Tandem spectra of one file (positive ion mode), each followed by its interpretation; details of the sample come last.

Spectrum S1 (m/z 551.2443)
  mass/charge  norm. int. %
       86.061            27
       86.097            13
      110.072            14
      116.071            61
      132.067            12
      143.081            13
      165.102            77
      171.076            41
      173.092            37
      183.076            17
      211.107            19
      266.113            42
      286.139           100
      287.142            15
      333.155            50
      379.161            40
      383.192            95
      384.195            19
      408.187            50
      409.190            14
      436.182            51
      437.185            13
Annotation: C24H35N6O9+; most likely C24H34N6O9 as [M+H]+. No structure assigned. Estimated probability 0.99. Retention time: 85 s.
Peak assignments: 86.061: C4H8NO+; 86.097: C5H12N+; 110.072: C5H8N3+; 116.071: C5H10NO2+; 143.081: C6H11N2O2+; 165.102: C9H13N2O+; 171.076: C7H11N2O3+; 173.092: C7H13N2O3+; 183.076: C8H11N2O3+; 211.107: C10H15N2O3+; 266.113: C12H16N3O4+; 286.139: C12H20N3O5+; 379.161: C17H23N4O6+ (C7H12N2O3 lost); 383.192: C17H27N4O6+ (C7H8N2O3 lost); 408.187: C18H26N5O6+ (C6H9NO3 lost); 436.182: C19H26N5O7+ (C5H9NO2 lost)
Chance of each structure for C24H34N6O9 [M+H]+: O=C1CCC(C(=O)NCC(=O)N2CCCC2C(=O)N2CC(O)CC2C(=O)NCC(=O)N2CCCC2C(=O)O)N1 (in silico): 22%; other: 78%

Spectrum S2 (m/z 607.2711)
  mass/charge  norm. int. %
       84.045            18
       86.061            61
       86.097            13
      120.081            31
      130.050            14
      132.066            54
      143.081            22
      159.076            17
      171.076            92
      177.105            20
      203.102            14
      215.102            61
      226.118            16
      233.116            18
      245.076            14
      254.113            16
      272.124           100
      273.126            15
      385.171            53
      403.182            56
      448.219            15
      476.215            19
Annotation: C27H39N6O10+; most likely C27H38N6O10 as [M+H]+. No structure assigned. Estimated probability 0.96. Retention time: 88 s.
Peak assignments: 84.045: C4H6NO+; 86.061: C4H8NO+; 86.097: C5H12N+; 120.081: C8H10N+; 130.050: C5H8NO3+; 132.066: C5H10NO3+; 143.081: C6H11N2O2+; 159.076: C6H11N2O3+; 171.076: C7H11N2O3+; 203.102: C8H15N2O4+; 215.102: C9H15N2O4+; 226.118: C10H16N3O3+; 233.116: C14H17O3+; 245.076: C9H13N2O6+; 254.113: C11H16N3O4+; 272.124: C11H18N3O5+; 385.171: C16H25N4O7+; 403.182: C16H27N4O8+
Chance of each structure for C27H38N6O10 [M+H]+: CC(O)C(NC(=O)CNC(=O)C1CC(O)CN1C(=O)C(Cc1ccccc1)NC(=O)CN)C(=O)N1CC(O)CC1C(=O)O (in silico): 18%; other: 82%

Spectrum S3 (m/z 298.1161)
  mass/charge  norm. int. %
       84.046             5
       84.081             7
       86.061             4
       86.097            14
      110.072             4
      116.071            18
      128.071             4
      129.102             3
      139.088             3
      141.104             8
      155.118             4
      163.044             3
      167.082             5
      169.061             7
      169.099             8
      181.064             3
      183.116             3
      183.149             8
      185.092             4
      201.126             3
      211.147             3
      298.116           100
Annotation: Ion formula C14H17N3NaO3+; adduct and structure open. This ion alone may not settle the call. Estimated probability 0.98. Retention time: 74 s.
Peak assignments: 84.081: C5H10N+; 86.061: C4H8NO+; 86.097: C5H12N+; 110.072: C5H8N3+ (C9H9NaO3 lost); 116.071: C5H10NO2+ (C9H7N2NaO lost); 128.071: C6H10NO2+ (C8H7N2NaO lost); 129.102: C6H13N2O+ (C8H4NNaO2 lost); 155.118: C8H15N2O+ (C6H2NNaO2 lost); 167.082: C8H11N2O2+ (C6H6NNaO lost); 169.061: C7H9N2O3+ (C7H8NNa lost); 181.064: C11H7N3+•; 185.092: C8H13N2O3+ (C6H4NNa lost); 201.126: C12H15N3+•; 298.116: precursor

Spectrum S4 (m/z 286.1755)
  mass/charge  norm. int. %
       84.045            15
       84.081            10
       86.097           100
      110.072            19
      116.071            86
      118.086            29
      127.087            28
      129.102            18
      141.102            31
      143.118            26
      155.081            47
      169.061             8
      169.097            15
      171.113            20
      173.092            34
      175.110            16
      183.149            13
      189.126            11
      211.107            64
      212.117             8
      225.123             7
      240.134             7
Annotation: C13H24N3O4+; most likely C13H23N3O4 as [M+H]+. No structure assigned. Estimated probability 0.99. Retention time: 60 s.
Peak assignments: 84.045: C4H6NO+; 84.081: C5H10N+; 86.097: C5H12N+; 110.072: C5H8N3+ (C8H16O4 lost); 116.071: C5H10NO2+ (C8H14N2O2 lost); 118.086: C5H12NO2+ (C8H12N2O2 lost); 127.087: C6H11N2O+ (C7H13NO3 lost); 129.102: C6H13N2O+ (C7H11NO3 lost); 141.102: C7H13N2O+ (C6H11NO3 lost); 143.118: C7H15N2O+ (C6H9NO3 lost); 155.081: C7H11N2O2+ (C6H13NO2 lost); 169.061: C7H9N2O3+ (C6H15NO lost); 169.097: C8H13N2O2+ (C5H11NO2 lost); 171.113: C8H15N2O2+ (C5H9NO2 lost); 173.092: C7H13N2O3+ (C6H11NO lost); 175.110: C10H13N3+•; 183.149: C10H19N2O+ (C3H5NO3 lost); 189.126: C11H15N3+•; 211.107: C10H15N2O3+ (C3H9NO lost); 225.123: C11H17N2O3+ (C2H7NO lost); 240.134: C11H18N3O3+ (C2H6O lost)

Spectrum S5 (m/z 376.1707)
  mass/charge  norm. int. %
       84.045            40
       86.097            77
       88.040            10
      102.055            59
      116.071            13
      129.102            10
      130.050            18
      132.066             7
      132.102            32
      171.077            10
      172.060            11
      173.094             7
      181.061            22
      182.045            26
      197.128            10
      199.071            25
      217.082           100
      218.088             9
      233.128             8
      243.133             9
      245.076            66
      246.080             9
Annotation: C15H26N3O8+; most likely C15H25N3O8 as [M+H]+. No structure assigned. Class: Polypeptides. Estimated probability 0.97. Retention time: 71 s.
Peak assignments: 84.045: C4H6NO+; 86.097: C5H12N+; 88.040: C3H6NO2+; 102.055: C4H8NO2+; 116.071: C5H10NO2+; 129.102: C6H13N2O+; 130.050: C5H8NO3+; 132.066: C5H10NO3+; 132.102: C6H14NO2+; 171.077: C7H11N2O3+; 172.060: C7H10NO4+; 181.061: C8H9N2O3+ (C7H17NO5 lost); 182.045: C8H8NO4+ (C7H18N2O4 lost); 197.128: C10H17N2O2+ (C5H9NO6 lost); 199.071: C8H11N2O4+ (C7H15NO4 lost); 217.082: C8H13N2O5+ (C7H13NO3 lost); 233.128: C13H17N2O2+ (C2H9NO6 lost); 243.133: C11H19N2O4+ (C4H7NO4 lost); 245.076: C9H13N2O6+ (C6H13NO2 lost)
Chance of each structure for C15H25N3O8 [M+H]+: Asp-Glu-Leu, CC(C)CC(NC(=O)C(CCC(=O)O)NC(=O)C(N)CC(=O)O)C(=O)O: 10%; Asp-Glu-Ile, CCC(C)C(NC(=O)C(CCC(=O)O)NC(=O)C(N)CC(=O)O)C(=O)O: 7%; Glu-Asp-Ile, CCC(C)C(NC(=O)C(CC(=O)O)NC(=O)C(N)CCC(=O)O)C(=O)O: 4%; other: 79%

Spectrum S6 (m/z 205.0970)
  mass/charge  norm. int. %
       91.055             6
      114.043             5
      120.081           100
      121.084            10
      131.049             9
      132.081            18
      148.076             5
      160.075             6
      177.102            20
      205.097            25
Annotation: Ion formula C11H13N2O2+; adduct and structure open. Estimated probability 1.00. Retention time: 82 s.
Peak assignments: 91.055: C7H7+ (C4H6N2O2 lost); 120.081: C8H10N+ (C3H3NO2 lost); 131.049: C9H7O+ (C2H6N2O lost); 132.081: C9H10N+ (C2H3NO2 lost); 148.076: C9H10NO+ (C2H3NO lost); 160.075: C10H10NO+ (CH3NO lost); 177.102: C10H13N2O+ (CO lost); 205.097: precursor

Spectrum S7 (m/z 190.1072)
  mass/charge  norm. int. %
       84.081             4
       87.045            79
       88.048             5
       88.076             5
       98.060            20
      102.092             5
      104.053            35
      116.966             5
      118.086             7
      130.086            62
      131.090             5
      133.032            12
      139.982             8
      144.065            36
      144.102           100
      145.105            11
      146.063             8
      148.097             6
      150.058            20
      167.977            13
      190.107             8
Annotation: Ion formula C8H16NO4+; adduct and structure open. Estimated probability 1.00. Retention time: 62 s.
Peak assignments: 84.081: C5H10N+ (C3H6O4 lost); 87.045: C4H7O2+ (C4H9NO2 lost); 88.076: C4H10NO+ (C4H6O3 lost); 98.060: C5H8NO+ (C3H8O3 lost); 102.092: C5H12NO+ (C3H4O3 lost); 118.086: C5H12NO2+ (C3H4O2 lost); 130.086: C6H12NO2+ (C2H4O2 lost); 144.065: C6H10NO3+ (C2H6O lost); 144.102: C7H14NO2+ (CH2O2 lost); 148.097: C6H14NO3+ (C2H2O lost); 190.107: precursor

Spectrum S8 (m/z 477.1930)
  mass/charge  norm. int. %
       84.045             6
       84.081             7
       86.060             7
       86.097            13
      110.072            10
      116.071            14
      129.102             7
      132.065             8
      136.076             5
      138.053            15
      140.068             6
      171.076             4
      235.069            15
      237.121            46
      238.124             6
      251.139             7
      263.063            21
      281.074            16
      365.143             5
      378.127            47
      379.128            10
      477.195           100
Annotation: C20H30N4NaO8+; most likely C20H30N4O8 as [M+Na]+. No structure assigned. Estimated probability 0.94. Retention time: 89 s.
Peak assignments: 84.045: C4H6NO+; 84.081: C5H10N+; 86.060: C4H8NO+; 86.097: C5H12N+; 110.072: C5H8N3+; 116.071: C5H10NO2+; 129.102: C6H13N2O+; 132.065: C5H10NO3+; 136.076: C8H10NO+; 138.053: C5H9NNaO2+; 140.068: C5H11NNaO2+; 171.076: C7H11N2O3+; 235.069: C9H12N2NaO4+; 237.121: C10H18N2NaO3+; 251.139: C13H19N2O3+; 263.063: C10H12N2NaO5+; 281.074: C10H14N2NaO6+ (C10H16N2O2 lost); 365.143: C14H22N4NaO6+ (C6H8O2 lost); 378.127: C15H21N3NaO7+ (C5H9NO lost); 477.195: precursor
Chance of each structure for C20H30N4O8 [M+Na]+: CC(C)C(NC(=O)C1CCCN1C(=O)C(CCC(=O)O)NC(=O)C1CCC(=O)N1)C(=O)O (in silico): 17%; other: 83%

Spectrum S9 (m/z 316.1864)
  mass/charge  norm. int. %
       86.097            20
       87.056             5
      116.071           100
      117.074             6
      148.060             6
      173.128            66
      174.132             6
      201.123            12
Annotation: Ion formula C14H26N3O5+; adduct and structure open. Estimated probability 1.00. Retention time: 89 s.
Peak assignments: 86.097: C5H12N+; 87.056: C3H7N2O+; 116.071: C5H10NO2+; 148.060: C5H10NO4+ (C9H16N2O lost); 173.128: C8H17N2O2+ (C6H9NO3 lost); 201.123: C9H17N2O3+ (C5H9NO2 lost)

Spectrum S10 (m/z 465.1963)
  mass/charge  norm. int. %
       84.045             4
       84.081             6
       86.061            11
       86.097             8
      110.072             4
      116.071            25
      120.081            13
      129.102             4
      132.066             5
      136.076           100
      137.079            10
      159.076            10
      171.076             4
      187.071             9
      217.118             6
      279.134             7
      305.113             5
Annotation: C21H29N4O8+; most likely C21H28N4O8 as [M+H]+. No structure assigned. Estimated probability 0.94. Retention time: 86 s.
Peak assignments: 84.045: C4H6NO+; 84.081: C5H10N+; 86.061: C4H8NO+; 86.097: C5H12N+; 110.072: C5H8N3+; 116.071: C5H10NO2+; 120.081: C8H10N+; 129.102: C6H13N2O+; 132.066: C5H10NO3+; 136.076: C8H10NO+; 159.076: C6H11N2O3+; 171.076: C7H11N2O3+; 187.071: C7H11N2O4+; 217.118: C9H17N2O4+; 279.134: C14H19N2O4+ (C7H10N2O4 lost); 305.113: C15H17N2O5+ (C6H12N2O3 lost)

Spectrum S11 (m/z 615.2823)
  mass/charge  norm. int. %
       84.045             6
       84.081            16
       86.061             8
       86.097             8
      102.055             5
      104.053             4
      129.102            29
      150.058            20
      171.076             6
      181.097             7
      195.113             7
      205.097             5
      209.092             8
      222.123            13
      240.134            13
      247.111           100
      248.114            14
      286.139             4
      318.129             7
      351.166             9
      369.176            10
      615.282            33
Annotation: C26H43N6O9S+; most likely C26H42N6O9S as [M+H]+. No structure assigned. Estimated probability 0.94. Retention time: 84 s.
Peak assignments: 84.045: C4H6NO+; 84.081: C5H10N+; 86.061: C4H8NO+; 86.097: C5H12N+; 102.055: C4H8NO2+; 104.053: C4H10NS+; 129.102: C6H13N2O+; 150.058: C5H12NO2S+; 171.076: C7H11N2O3+; 181.097: C9H13N2O2+; 195.113: C10H15N2O2+; 205.097: C11H13N2O2+; 209.092: C10H13N2O3+; 222.123: C11H16N3O2+; 240.134: C11H18N3O3+; 286.139: C12H20N3O5+; 369.176: C16H25N4O6+; 615.282: precursor
Chance of each structure for C26H42N6O9S [M+H]+: CSCCC(NC(=O)C1CCCN1C(=O)C(CCC(=O)O)NC(=O)C(CCCCN)NC(=O)C1CCC(=O)N1)C(=O)O (in silico): 23%; other: 77%

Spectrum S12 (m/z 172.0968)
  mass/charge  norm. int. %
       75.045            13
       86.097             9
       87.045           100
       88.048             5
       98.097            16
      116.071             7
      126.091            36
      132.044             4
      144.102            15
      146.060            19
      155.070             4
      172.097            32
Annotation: C8H14NO3+; most likely C8H13NO3 as [M+H]+. No structure assigned. Estimated probability 0.87. Retention time: 90 s.
Peak assignments: 75.045: C3H7O2+ (C5H7NO lost); 86.097: C5H12N+ (C3H2O3 lost); 87.045: C4H7O2+ (C4H7NO lost); 98.097: C6H12N+ (C2H2O3 lost); 116.071: C5H10NO2+ (C3H4O lost); 126.091: C7H12NO+ (CH2O2 lost); 144.102: C7H14NO2+ (CO lost); 155.070: C8H11O3+ (NH3 lost); 172.097: precursor

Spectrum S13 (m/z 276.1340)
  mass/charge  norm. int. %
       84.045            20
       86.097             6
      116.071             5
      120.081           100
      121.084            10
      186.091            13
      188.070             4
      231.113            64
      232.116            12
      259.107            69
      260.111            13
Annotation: Ion formula C14H18N3O3+; adduct and structure open. Estimated probability 1.00. Retention time: 79 s.
Peak assignments: 84.045: C4H6NO+ (C10H12N2O2 lost); 86.097: C5H12N+ (C9H6N2O3 lost); 116.071: C5H10NO2+ (C9H8N2O lost); 120.081: C8H10N+ (C6H8N2O3 lost); 186.091: C12H12NO+ (C2H6N2O2 lost); 188.070: C11H10NO2+ (C3H8N2O lost); 231.113: C13H15N2O2+ (CH3NO lost); 259.107: C14H15N2O3+ (NH3 lost)
Chance of each structure for C14H17N3O3 [M+H]+: Cyclo(S-Phe-S-Gln), NC(=O)CCC1NC(=O)C(Cc2ccccc2)NC1=O: 30%; other: 70%

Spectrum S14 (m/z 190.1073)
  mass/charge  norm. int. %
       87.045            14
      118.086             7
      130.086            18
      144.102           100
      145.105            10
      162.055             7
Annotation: Ion formula C8H16NO4+; adduct and structure open. Estimated probability 1.00. Retention time: 89 s.
Peak assignments: 87.045: C4H7O2+ (C4H9NO2 lost); 118.086: C5H12NO2+ (C3H4O2 lost); 130.086: C6H12NO2+ (C2H4O2 lost); 144.102: C7H14NO2+ (CH2O2 lost)

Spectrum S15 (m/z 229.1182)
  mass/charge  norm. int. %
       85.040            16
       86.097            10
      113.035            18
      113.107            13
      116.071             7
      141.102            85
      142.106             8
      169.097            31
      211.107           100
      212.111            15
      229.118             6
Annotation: C10H17N2O4+; most likely C10H16N2O4 as [M+H]+. No structure assigned. Class: Carboxylic acids and derivatives. Estimated probability 0.96. Retention time: 79 s.
Peak assignments: 85.040: C3H5N2O+ (C7H12O3 lost); 86.097: C5H12N+ (C5H5NO4 lost); 113.035: C4H5N2O2+ (C6H12O2 lost); 113.107: C6H13N2+ (C4H4O4 lost); 116.071: C5H10NO2+ (C5H7NO2 lost); 141.102: C7H13N2O+ (C3H4O3 lost); 169.097: C8H13N2O2+ (C2H4O2 lost); 211.107: C10H15N2O3+ (H2O lost); 229.118: precursor
Chance of each structure for C10H16N2O4 [M+H]+: CC(C)CC1NC(=O)C(CC(=O)O)NC1=O: 17%; 2-(5-butan-2-yl-3,6-dioxopiperazin-2-yl)acetic acid, CCC(C)C1NC(=O)C(CC(=O)O)NC1=O (in silico): 4%; other: 79%

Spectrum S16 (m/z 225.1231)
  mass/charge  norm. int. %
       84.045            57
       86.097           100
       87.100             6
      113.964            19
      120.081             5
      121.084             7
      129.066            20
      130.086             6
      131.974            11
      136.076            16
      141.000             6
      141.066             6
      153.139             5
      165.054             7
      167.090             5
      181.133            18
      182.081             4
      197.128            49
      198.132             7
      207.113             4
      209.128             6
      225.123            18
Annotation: Ion formula C11H17N2O3+; adduct and structure open. Estimated probability 1.00. Retention time: 60 s.
Peak assignments: 84.045: C4H6NO+ (C7H11NO2 lost); 86.097: C5H12N+ (C6H5NO3 lost); 120.081: C8H10N+ (C3H7NO3 lost); 129.066: C5H9N2O2+ (C6H8O lost); 130.086: C6H12NO2+ (C5H5NO lost); 136.076: C8H10NO+ (C3H7NO2 lost); 141.066: C6H9N2O2+ (C5H8O lost); 153.139: C9H17N2+ (C2O3 lost); 165.054: C9H9O3+ (C2H8N2 lost); 181.133: C10H17N2O+ (CO2 lost); 182.081: C9H12NO3+ (C2H5N lost); 197.128: C10H17N2O2+ (CO lost); 207.113: C11H15N2O2+ (H2O lost); 225.123: precursor

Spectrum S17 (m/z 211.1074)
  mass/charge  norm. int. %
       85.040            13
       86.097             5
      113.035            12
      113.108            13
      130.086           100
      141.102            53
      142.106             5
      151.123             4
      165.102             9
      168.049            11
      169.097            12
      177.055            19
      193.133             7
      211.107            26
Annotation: Ion formula C10H15N2O3+; adduct and structure open. Estimated probability 0.99. May be an in-source fragment of S15. Retention time: 81 s.
Peak assignments: 85.040: C3H5N2O+ (C7H10O2 lost); 86.097: C5H12N+ (C5H3NO3 lost); 113.035: C4H5N2O2+ (C6H10O lost); 113.108: C6H13N2+ (C4H2O3 lost); 130.086: C6H12NO2+ (C4H3NO lost); 141.102: C7H13N2O+ (C3H2O2 lost); 165.102: C9H13N2O+ (CH2O2 lost); 169.097: C8H13N2O2+ (C2H2O lost); 211.107: precursor

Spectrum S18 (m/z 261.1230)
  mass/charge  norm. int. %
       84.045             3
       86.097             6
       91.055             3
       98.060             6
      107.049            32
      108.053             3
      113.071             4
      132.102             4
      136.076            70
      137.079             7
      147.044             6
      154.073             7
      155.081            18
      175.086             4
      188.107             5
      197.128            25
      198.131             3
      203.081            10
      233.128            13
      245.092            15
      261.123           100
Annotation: [M+H]+ of C14H16N2O3: cyclo(tyrosyl-prolyl), O=C1NC(Cc2ccc(O)cc2)C(=O)N2CCCC12, or an isomer much like it. Estimated probability 0.92. Retention time: 76 s.
Peak assignments: 84.045: C4H6NO+ (C10H11NO2 lost); 86.097: C5H12N+ (C9H5NO3 lost); 91.055: C7H7+ (C7H10N2O3 lost); 98.060: C5H8NO+ (C9H9NO2 lost); 107.049: C7H7O+ (C7H10N2O2 lost); 113.071: C5H9N2O+ (C9H8O2 lost); 136.076: C8H10NO+ (C6H7NO2 lost); 147.044: C9H7O2+ (C5H10N2O lost); 154.073: C7H10N2O2+•; 155.081: C7H11N2O2+ (C7H6O lost); 175.086: C10H11N2O+ (C4H6O2 lost); 188.107: C12H14NO+ (C2H3NO2 lost); 203.081: C11H11N2O2+ (C3H6O lost); 233.128: C13H17N2O2+ (CO lost); 245.092: C13H13N2O3+ (CH4 lost); 261.123: precursor
Chance of each structure for C14H16N2O3 [M+H]+: cyclo(tyrosyl-prolyl), O=C1NC(Cc2ccc(O)cc2)C(=O)N2CCCC12: 92%; other: 8%

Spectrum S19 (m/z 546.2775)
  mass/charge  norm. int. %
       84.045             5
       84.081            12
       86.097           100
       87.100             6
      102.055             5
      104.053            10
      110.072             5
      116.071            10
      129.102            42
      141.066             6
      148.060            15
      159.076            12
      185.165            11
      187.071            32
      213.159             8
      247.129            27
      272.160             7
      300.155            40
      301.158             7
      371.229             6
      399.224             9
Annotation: C23H40N5O10+; most likely C23H39N5O10 as [M+H]+. No structure assigned. Estimated probability 0.92. Retention time: 91 s.
Peak assignments: 84.045: C4H6NO+; 84.081: C5H10N+; 86.097: C5H12N+; 102.055: C4H8NO2+; 110.072: C5H8N3+; 116.071: C5H10NO2+; 129.102: C6H13N2O+; 141.066: C6H9N2O2+; 148.060: C5H10NO4+; 159.076: C6H11N2O3+; 185.165: C10H21N2O+; 187.071: C7H11N2O4+; 213.159: C11H21N2O2+; 247.129: C10H19N2O5+; 272.160: C12H22N3O4+; 300.155: C13H22N3O5+
Chance of each structure for C23H39N5O10 [M+H]+: CCC(C)C(NC(=O)C(CCC(=O)O)NC(=O)CN)C(=O)NC(C(=O)NC(CCC(=O)O)C(=O)O)C(C)C (in silico): 13%; other: 87%

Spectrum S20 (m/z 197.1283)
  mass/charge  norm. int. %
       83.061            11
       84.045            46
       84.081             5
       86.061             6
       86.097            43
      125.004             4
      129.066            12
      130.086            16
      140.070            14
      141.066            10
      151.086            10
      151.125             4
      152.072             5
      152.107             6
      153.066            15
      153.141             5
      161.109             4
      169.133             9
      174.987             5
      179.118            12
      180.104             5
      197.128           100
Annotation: Ion formula C10H17N2O2+; adduct and structure open. Estimated probability 0.98. Retention time: 66 s.
Peak assignments: 83.061: C4H7N2+ (C6H10O2 lost); 84.045: C4H6NO+ (C6H11NO lost); 84.081: C5H10N+ (C5H7NO2 lost); 86.061: C4H8NO+ (C6H9NO lost); 86.097: C5H12N+ (C5H5NO2 lost); 129.066: C5H9N2O2+ (C5H8 lost); 130.086: C6H12NO2+ (C4H5N lost); 140.070: C7H10NO2+ (C3H7N lost); 141.066: C6H9N2O2+ (C4H8 lost); 151.086: C8H11N2O+ (C2H6O lost); 152.107: C9H14NO+ (CH3NO lost); 153.066: C7H9N2O2+ (C3H8 lost); 169.133: C9H17N2O+ (CO lost); 179.118: C10H15N2O+ (H2O lost); 197.128: precursor

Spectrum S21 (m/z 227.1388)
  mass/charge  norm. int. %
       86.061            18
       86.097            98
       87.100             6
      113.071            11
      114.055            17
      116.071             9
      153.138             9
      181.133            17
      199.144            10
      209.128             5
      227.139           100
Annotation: C11H19N2O3+; most likely C11H18N2O3 as [M+H]+. No structure assigned. Estimated probability 0.95. Retention time: 86 s.
Peak assignments: 86.061: C4H8NO+ (C7H11NO2 lost); 86.097: C5H12N+ (C6H7NO3 lost); 113.071: C5H9N2O+ (C6H10O2 lost); 114.055: C5H8NO2+ (C6H11NO lost); 116.071: C5H10NO2+ (C6H9NO lost); 153.138: C9H17N2+ (C2H2O3 lost); 181.133: C10H17N2O+ (CH2O2 lost); 199.144: C10H19N2O2+ (CO lost); 209.128: C11H17N2O2+ (H2O lost); 227.139: precursor
Chance of each structure for C11H18N2O3 [M+H]+: CC(C)CC1NC(=O)C2C(O)CCN2C1=O: 27%; cyclo(L-Leu-L-4-Hyp), CC(C)CC1NC(=O)C2CC(O)CN2C1=O: 12%; cyclo(2-Hydroxy-Pro-Leu), CC(C)CC1NC(=O)C2(O)CCCN2C1=O: 9%; CCC(C)C1NC(=O)C2C(O)CCN2C1=O: 6%; CC(C)CC1N=C(O)C2CCC(O)N2C1=O: 6%; other: 40%

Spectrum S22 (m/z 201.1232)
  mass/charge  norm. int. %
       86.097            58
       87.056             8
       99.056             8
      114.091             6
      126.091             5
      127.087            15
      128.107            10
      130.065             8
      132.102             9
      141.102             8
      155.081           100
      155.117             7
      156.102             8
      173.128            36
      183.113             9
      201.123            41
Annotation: Ion formula C9H17N2O3+; adduct and structure open. Class: Carboxylic acids and derivatives. Estimated probability 1.00. Retention time: 65 s.
Peak assignments: 86.097: C5H12N+ (C4H5NO3 lost); 87.056: C3H7N2O+ (C6H10O2 lost); 99.056: C4H7N2O+ (C5H10O2 lost); 114.091: C6H12NO+ (C3H5NO2 lost); 126.091: C7H12NO+ (C2H5NO2 lost); 127.087: C6H11N2O+ (C3H6O2 lost); 128.107: C7H14NO+ (C2H3NO2 lost); 130.065: C9H8N+ (H9NO3 lost); 132.102: C6H14NO2+ (C3H3NO lost); 141.102: C7H13N2O+ (C2H4O2 lost); 155.081: C7H11N2O2+ (C2H6O lost); 155.117: C8H15N2O+ (CH2O2 lost); 156.102: C8H14NO2+ (CH3NO lost); 173.128: C8H17N2O2+ (CO lost); 183.113: C9H15N2O2+ (H2O lost); 201.123: precursor

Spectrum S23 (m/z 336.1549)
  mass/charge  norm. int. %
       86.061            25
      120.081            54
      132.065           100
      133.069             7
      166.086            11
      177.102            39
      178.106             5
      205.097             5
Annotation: C16H22N3O5+; most likely C16H21N3O5 as [M+H]+. No structure assigned. Estimated probability 0.98. Retention time: 78 s.
Peak assignments: 86.061: C4H8NO+; 120.081: C8H10N+; 132.065: C5H10NO3+; 166.086: C9H12NO2+ (C7H10N2O3 lost); 177.102: C10H13N2O+ (C6H9NO4 lost); 205.097: C11H13N2O2+ (C5H9NO3 lost)
Chance of each structure for C16H21N3O5 [M+H]+: NCC(=O)NC(Cc1ccccc1)C(=O)N1CC(O)CC1C(=O)O (in silico): 13%; NC(Cc1ccccc1)C(=O)NCC(=O)N1CC(O)CC1C(=O)O (in silico): 8%; other: 79%

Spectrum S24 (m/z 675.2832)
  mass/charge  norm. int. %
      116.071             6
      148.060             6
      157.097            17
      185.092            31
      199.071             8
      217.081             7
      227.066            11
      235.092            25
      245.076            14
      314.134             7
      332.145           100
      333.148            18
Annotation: C27H43N6O14+; most likely C27H42N6O14 as [M+H]+. No structure assigned. Estimated probability 0.98. Retention time: 74 s.
Peak assignments: 116.071: C5H10NO2+; 148.060: C5H10NO4+; 157.097: C7H13N2O2+; 185.092: C8H13N2O3+; 199.071: C8H11N2O4+; 217.081: C8H13N2O5+; 227.066: C9H11N2O5+; 235.092: C8H15N2O6+; 245.076: C9H13N2O6+; 314.134: C13H20N3O6+; 332.145: C13H22N3O7+

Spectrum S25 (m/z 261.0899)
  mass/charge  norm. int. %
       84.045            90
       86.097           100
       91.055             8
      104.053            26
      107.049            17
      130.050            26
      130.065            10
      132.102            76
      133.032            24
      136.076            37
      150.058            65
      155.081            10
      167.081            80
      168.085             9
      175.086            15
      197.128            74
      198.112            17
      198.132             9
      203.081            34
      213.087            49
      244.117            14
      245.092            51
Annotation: Ion formula C10H17N2O4S+; adduct and structure open. Estimated probability 1.00. Retention time: 67 s.
Peak assignments: 84.045: C4H6NO+ (C6H11NO3S lost); 86.097: C5H12N+ (C5H5NO4S lost); 91.055: C7H7+ (C3H10N2O4S lost); 104.053: C4H10NS+ (C6H7NO4 lost); 107.049: C7H7O+ (C3H10N2O3S lost); 130.050: C5H8NO3+ (C5H9NOS lost); 130.065: C9H8N+ (CH9NO4S lost); 132.102: C6H14NO2+ (C4H3NO2S lost); 133.032: C5H9O2S+ (C5H8N2O2 lost); 136.076: C8H10NO+ (C2H7NO3S lost); 150.058: C5H12NO2S+ (C5H5NO2 lost); 155.081: C7H11N2O2+ (C3H6O2S lost); 167.081: C8H11N2O2+ (C2H6O2S lost); 175.086: C10H11N2O+ (H6O3S lost); 197.128: C10H17N2O2+ (O2S lost); 198.112: C10H16NO3+ (HNOS lost); 213.087: C9H13N2O4+ (CH4S lost)

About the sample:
Sample origin: Rothia sp.
MS platform: Q-Exactive
Study design: Non-targeted LC-MS/MS profiling of methanol extracts from two Rothia isolates, with an agar blank, to look at their metabolites including valinomycin. The design compares two isolates.
Preparation in this study: Methanol extracts of Rothia isolates analysed by non-targeted LC-MS/MS on a Q-Exactive.
Extract: methanol
Strain: isolate 32
Dataset: Rothia Isolates
